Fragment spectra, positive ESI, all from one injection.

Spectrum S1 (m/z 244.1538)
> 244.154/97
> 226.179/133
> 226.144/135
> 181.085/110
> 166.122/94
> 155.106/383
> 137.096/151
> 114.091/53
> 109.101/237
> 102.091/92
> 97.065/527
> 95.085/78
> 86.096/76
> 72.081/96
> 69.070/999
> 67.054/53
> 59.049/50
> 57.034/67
Composition C12H22NO4+; not identified further. It comes off at 2.9 min.
Peak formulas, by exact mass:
  57.034 C3H5O+
  59.049 C3H7O+
  67.054 C5H7+
  69.070 C5H9+
  95.085 C7H11+
  97.065 C6H9O+
  109.101 C8H13+
  137.096 C9H13O+
  155.106 C9H15O2+ (C3H7NO2 lost)
  166.122 C10H16NO+ (C2H6O3 lost)
  181.085 C10H13O3+ (C2H9NO lost)
  226.144 C12H20NO3+ (H2O lost)
  244.154 C12H22NO4+ precursor

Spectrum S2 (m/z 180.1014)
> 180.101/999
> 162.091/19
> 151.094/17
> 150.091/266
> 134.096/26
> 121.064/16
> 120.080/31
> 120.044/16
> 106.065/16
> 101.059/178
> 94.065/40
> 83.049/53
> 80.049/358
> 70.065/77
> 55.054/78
Composition C10H14NO2+; not identified further. It comes off at 2.7 min.
Peak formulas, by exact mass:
  55.054 C4H7+
  70.065 C4H8N+
  80.049 C5H6N+
  83.049 C5H7O+ (C5H7NO lost)
  94.065 C6H8N+ (C4H6O2 lost)
  101.059 C5H9O2+ (C5H5N lost)
  106.065 C7H8N+ (C3H6O2 lost)
  120.044 C7H6NO+ (C3H8O lost)
  120.080 C8H10N+ (C2H4O2 lost)
  121.064 C8H9O+ (C2H5NO lost)
  134.096 C9H12N+ (CH2O2 lost)
  150.091 C9H12NO+ (CH2O lost)
  162.091 C10H12NO+ (H2O lost)
  180.101 C10H14NO2+ precursor

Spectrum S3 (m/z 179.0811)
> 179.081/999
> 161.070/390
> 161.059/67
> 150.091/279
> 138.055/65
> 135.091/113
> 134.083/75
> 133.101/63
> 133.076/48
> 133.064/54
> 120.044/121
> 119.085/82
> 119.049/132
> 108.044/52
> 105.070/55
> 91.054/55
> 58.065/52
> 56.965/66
Composition C9H11N2O2+; not identified further. It comes off at 3.0 min.
Peak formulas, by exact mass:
  58.065 C3H8N+
  91.054 C7H7+ (C2H4N2O2 lost)
  105.070 C8H9+ (CH2N2O2 lost)
  108.044 C6H6NO+ (C3H5NO lost)
  119.049 C8H7O+ (CH4N2O lost)
  120.044 C7H6NO+ (C2H5NO lost)
  133.076 C8H9N2+ (CH2O2 lost)
  134.083 C8H10N2+•
  135.091 C8H11N2+ (CO2 lost)
  138.055 C7H8NO2+ (C2H3N lost)
  161.070 C9H9N2O+ (H2O lost)
  179.081 C9H11N2O2+ precursor

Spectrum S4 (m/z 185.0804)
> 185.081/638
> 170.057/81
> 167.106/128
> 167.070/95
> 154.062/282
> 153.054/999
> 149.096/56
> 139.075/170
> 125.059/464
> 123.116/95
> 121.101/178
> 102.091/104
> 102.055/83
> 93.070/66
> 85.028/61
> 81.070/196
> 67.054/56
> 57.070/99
C9H13O4+; most likely C9H12O4 as [M+H]+. No structure assigned. It comes off at 2.8 min.
Candidates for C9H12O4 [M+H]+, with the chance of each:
  2,4,5-trimethoxyphenol, COc1cc(OC)c(OC)cc1O 0.28
  3,4,5-Trimethoxyphenol, COc1cc(O)cc(OC)c1OC 0.14
  not listed 0.58
Peak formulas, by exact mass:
  57.070 C4H9+
  67.054 C5H7+
  81.070 C6H9+
  85.028 C4H5O2+
  93.070 C7H9+ (C2H4O4 lost)
  125.059 C7H9O2+ (C2H4O2 lost)
  139.075 C8H11O2+ (CH2O2 lost)
  153.054 C8H9O3+ (CH4O lost)
  154.062 C8H10O3+•
  167.070 C9H11O3+ (H2O lost)
  185.081 C9H13O4+ precursor

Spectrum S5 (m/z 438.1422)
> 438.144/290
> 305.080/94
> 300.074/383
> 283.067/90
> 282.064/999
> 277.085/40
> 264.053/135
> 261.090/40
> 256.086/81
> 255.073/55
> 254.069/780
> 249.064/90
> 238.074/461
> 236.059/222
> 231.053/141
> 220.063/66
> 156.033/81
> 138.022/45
No confident match or formula. It comes off at 2.8 min.

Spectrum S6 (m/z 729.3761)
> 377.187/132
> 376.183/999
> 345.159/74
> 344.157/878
No confident match or formula. It comes off at 2.7 min.

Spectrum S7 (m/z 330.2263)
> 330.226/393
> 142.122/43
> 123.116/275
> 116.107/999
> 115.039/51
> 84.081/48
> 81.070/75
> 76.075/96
C17H32NO5+; most likely C17H31NO5 as [M+H]+. No structure assigned. Class: Fatty Acyls. It comes off at 2.7 min.
Candidates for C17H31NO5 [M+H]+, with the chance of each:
  COCCN1C(C)(C)CC(OC(=O)CCCC(=O)O)CC1(C)C (in silico) 0.09
  COCCN1C(C)(C)CC(OC(=O)CCC(=O)OC)CC1(C)C (in silico) 0.06
  not listed 0.85
Peak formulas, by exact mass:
  76.075 C3H10NO+
  81.070 C6H9+
  84.081 C5H10N+
  115.039 C5H7O3+
  116.107 C6H14NO+
  142.122 C8H16NO+
  330.226 C17H32NO5+ precursor

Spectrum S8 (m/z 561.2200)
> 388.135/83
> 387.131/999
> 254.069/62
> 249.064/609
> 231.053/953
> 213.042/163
No annotation. It comes off at 2.9 min.

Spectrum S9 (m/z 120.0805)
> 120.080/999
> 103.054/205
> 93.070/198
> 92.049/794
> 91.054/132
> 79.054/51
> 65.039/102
Composition C8H10N+; not identified further. It comes off at 2.9 min.
Peak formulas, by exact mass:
  65.039 C5H5+ (C3H5N lost)
  79.054 C6H7+ (C2H3N lost)
  91.054 C7H7+ (CH3N lost)
  92.049 C6H6N+ (C2H4 lost)
  93.070 C7H9+ (HCN lost)
  103.054 C8H7+ (NH3 lost)
  120.080 C8H10N+ precursor

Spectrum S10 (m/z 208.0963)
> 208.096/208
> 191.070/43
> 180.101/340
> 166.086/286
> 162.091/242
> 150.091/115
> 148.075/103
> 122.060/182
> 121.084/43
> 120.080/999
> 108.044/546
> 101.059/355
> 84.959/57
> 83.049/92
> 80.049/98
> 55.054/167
C11H14NO3+; most likely C11H13NO3 as [M+H]+. No structure assigned. Class: Carboxylic acids and derivatives. It comes off at 2.9 min.
Candidates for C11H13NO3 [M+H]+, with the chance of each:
  N-acetylphenylalanine, CC(=O)NC(Cc1ccccc1)C(=O)O 0.36
  not listed 0.64
Peak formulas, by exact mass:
  55.054 C4H7+
  80.049 C5H6N+
  83.049 C5H7O+
  101.059 C5H9O2+
  108.044 C6H6NO+
  120.080 C8H10N+ (C3H4O3 lost)
  122.060 C7H8NO+ (C4H6O2 lost)
  148.075 C9H10NO+ (C2H4O2 lost)
  150.091 C9H12NO+ (C2H2O2 lost)
  162.091 C10H12NO+ (CH2O2 lost)
  166.086 C9H12NO2+ (C2H2O lost)
  180.101 C10H14NO2+ (CO lost)
  191.070 C11H11O3+ (NH3 lost)
  208.096 C11H14NO3+ precursor

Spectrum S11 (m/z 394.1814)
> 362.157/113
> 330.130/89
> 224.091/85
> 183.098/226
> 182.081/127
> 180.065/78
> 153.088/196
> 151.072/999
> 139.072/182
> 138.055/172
No annotation. It comes off at 2.7 min.

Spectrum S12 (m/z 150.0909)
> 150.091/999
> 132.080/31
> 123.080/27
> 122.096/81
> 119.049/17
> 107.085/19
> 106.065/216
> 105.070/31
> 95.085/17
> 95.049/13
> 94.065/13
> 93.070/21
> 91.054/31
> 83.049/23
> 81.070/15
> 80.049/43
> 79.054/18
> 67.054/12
Composition C9H12NO+; not identified further. It comes off at 2.8 min.
Peak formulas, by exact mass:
  67.054 C5H7+ (C4H5NO lost)
  79.054 C6H7+ (C3H5NO lost)
  80.049 C5H6N+ (C4H6O lost)
  81.070 C6H9+ (C3H3NO lost)
  83.049 C5H7O+ (C4H5N lost)
  91.054 C7H7+ (C2H5NO lost)
  93.070 C7H9+ (C2H3NO lost)
  94.065 C6H8N+ (C3H4O lost)
  95.049 C6H7O+ (C3H5N lost)
  95.085 C7H11+ (C2HNO lost)
  105.070 C8H9+ (CH3NO lost)
  106.065 C7H8N+ (C2H4O lost)
  107.085 C8H11+ (HNCO lost)
  119.049 C8H7O+ (CH5N lost)
  122.096 C8H12N+ (CO lost)
  123.080 C8H11O+ (HCN lost)
  132.080 C9H10N+ (H2O lost)
  150.091 C9H12NO+ precursor

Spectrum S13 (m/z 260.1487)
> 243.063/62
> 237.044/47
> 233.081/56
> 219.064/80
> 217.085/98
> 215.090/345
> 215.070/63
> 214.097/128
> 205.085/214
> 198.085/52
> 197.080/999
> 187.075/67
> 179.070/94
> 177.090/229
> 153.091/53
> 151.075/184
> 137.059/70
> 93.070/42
C12H22NO5+; most likely C12H18O5 as [M+NH4]+. No structure assigned. It comes off at 2.7 min.
Peak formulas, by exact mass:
  93.070 C7H9+
  137.059 C8H9O2+
  151.075 C9H11O2+
  153.091 C9H13O2+
  177.090 C11H13O2+ (CH9NO3 lost)
  179.070 C10H11O3+ (C2H11NO2 lost)
  197.080 C10H13O4+ (C2H9NO lost)
  215.090 C10H15O5+ (C2H7N lost)

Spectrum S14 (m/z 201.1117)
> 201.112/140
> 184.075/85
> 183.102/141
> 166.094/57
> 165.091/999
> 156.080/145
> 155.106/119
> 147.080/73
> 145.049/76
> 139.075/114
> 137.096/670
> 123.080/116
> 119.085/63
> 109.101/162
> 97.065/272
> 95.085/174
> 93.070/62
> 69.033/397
Composition C10H17O4+; not identified further. It comes off at 2.9 min.
Peak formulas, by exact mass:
  69.033 C4H5O+
  93.070 C7H9+
  95.085 C7H11+
  97.065 C6H9O+
  109.101 C8H13+ (C2H4O4 lost)
  119.085 C9H11+ (CH6O4 lost)
  123.080 C8H11O+ (C2H6O3 lost)
  137.096 C9H13O+ (CH2O2 + H2O lost)
  139.075 C8H11O2+ (C2H6O2 lost)
  145.049 C6H9O4+ (C4H8 lost)
  147.080 C10H11O+ (3 H2O lost)
  155.106 C9H15O2+ (CH2O2 lost)
  165.091 C10H13O2+ (2 H2O lost)
  183.102 C10H15O3+ (H2O lost)
  201.112 C10H17O4+ precursor

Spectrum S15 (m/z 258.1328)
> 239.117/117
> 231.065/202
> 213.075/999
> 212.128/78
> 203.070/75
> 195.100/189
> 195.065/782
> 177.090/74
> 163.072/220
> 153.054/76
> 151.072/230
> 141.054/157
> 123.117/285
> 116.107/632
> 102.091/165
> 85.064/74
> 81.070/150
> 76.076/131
Composition C12H20NO5+; not identified further. It comes off at 2.9 min.
Peak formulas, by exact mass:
  81.070 C6H9+
  85.064 C5H9O+
  141.054 C7H9O3+
  153.054 C8H9O3+
  177.090 C11H13O2+ (CH7NO3 lost)
  195.065 C10H11O4+ (C2H9NO lost)
  195.100 C11H15O3+ (CH5NO2 lost)
  212.128 C11H18NO3+ (CH2O2 lost)
  213.075 C10H13O5+ (C2H7N lost)

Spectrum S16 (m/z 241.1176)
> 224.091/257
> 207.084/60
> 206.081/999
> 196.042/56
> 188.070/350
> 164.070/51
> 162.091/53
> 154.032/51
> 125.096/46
C11H17N2O4+; most likely C11H13NO4 as [M+NH4]+. No structure assigned. It comes off at 2.8 min.
Peak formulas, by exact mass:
  125.096 C8H13O+
  162.091 C10H12NO+ (CH5NO3 lost)
  164.070 C9H10NO2+ (C2H7NO2 lost)
  188.070 C11H10NO2+ (2 H2O + NH3 lost)
  206.081 C11H12NO3+ (H2O + NH3 lost)
  224.091 C11H14NO4+ (NH3 lost)

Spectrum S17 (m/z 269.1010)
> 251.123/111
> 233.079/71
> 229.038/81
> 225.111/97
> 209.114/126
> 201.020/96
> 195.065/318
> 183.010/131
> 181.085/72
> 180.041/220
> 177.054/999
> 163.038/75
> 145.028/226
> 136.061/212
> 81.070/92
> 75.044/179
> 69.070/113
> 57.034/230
Composition C13H17O6+; not identified further. It comes off at 2.7 min.
Peak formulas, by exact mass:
  57.034 C3H5O+
  69.070 C5H9+
  75.044 C3H7O2+
  81.070 C6H9+
  145.028 C9H5O2+
  163.038 C9H7O3+
  177.054 C10H9O3+ (C3H8O3 lost)
  180.041 C9H8O4+•
  181.085 C10H13O3+ (C3H4O3 lost)
  195.065 C10H11O4+ (C3H6O2 lost)
  225.111 C12H17O4+ (CO2 lost)
  233.079 C13H13O4+ (2 H2O lost)

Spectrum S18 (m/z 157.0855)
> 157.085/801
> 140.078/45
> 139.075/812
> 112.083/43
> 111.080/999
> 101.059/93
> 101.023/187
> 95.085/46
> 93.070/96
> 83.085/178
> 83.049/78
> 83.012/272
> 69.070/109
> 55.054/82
Composition C8H13O3+; not identified further. It comes off at 2.8 min.
Peak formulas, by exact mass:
  55.054 C4H7+
  69.070 C5H9+ (C3H4O3 lost)
  83.012 C4H3O2+ (C4H10O lost)
  83.049 C5H7O+ (C3H6O2 lost)
  83.085 C6H11+ (C2H2O3 lost)
  93.070 C7H9+ (CH2O2 + H2O lost)
  95.085 C7H11+ (CH2O3 lost)
  101.023 C4H5O3+ (C4H8 lost)
  101.059 C5H9O2+ (C3H4O lost)
  111.080 C7H11O+ (CH2O2 lost)
  139.075 C8H11O2+ (H2O lost)
  157.085 C8H13O3+ precursor

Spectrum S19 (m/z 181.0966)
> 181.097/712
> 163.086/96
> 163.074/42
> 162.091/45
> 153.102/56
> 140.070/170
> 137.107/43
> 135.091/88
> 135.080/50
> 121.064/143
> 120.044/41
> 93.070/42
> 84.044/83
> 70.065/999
Composition C9H13N2O2+; not identified further. It comes off at 2.7 min.
Peak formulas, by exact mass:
  70.065 C4H8N+
  84.044 C4H6NO+ (C5H7NO lost)
  93.070 C7H9+ (C2H4N2O2 lost)
  120.044 C7H6NO+ (C2H7NO lost)
  121.064 C8H9O+ (CH4N2O lost)
  135.091 C8H11N2+ (CH2O2 lost)
  137.107 C8H13N2+ (CO2 lost)
  140.070 C7H10NO2+ (C2H3N lost)
  153.102 C8H13N2O+ (CO lost)
  163.086 C9H11N2O+ (H2O lost)
  181.097 C9H13N2O2+ precursor

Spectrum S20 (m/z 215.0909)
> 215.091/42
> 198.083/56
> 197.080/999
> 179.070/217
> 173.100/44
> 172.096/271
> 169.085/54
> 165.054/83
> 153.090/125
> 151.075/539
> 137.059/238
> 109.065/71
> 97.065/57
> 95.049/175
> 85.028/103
Composition C10H15O5+; not identified further. It comes off at 2.7 min.
Peak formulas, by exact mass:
  85.028 C4H5O2+
  95.049 C6H7O+
  97.065 C6H9O+
  109.065 C7H9O+
  137.059 C8H9O2+ (C2H6O3 lost)
  151.075 C9H11O2+ (CH2O2 + H2O lost)
  153.090 C9H13O2+ (CH2O3 lost)
  165.054 C9H9O3+ (CH6O2 lost)
  169.085 C9H13O3+ (CH2O2 lost)
  179.070 C10H11O3+ (2 H2O lost)
  197.080 C10H13O4+ (H2O lost)
  215.091 C10H15O5+ precursor

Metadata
Organism: Alternaria
Mass spectrometer: Q Exactive
Study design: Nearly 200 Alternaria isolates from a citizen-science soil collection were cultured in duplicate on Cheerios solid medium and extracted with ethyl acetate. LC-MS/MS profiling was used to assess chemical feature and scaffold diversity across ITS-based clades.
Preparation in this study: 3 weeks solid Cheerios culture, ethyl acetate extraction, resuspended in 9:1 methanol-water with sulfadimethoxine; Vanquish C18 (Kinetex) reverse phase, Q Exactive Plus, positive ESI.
Material: fungal culture extract
Extract: ethyl acetate
Time: 3 weeks
Method: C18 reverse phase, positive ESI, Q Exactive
Dataset: Chemical and Genetic Fungal Diversity
Keywords: LCMS, ALTERNARIA
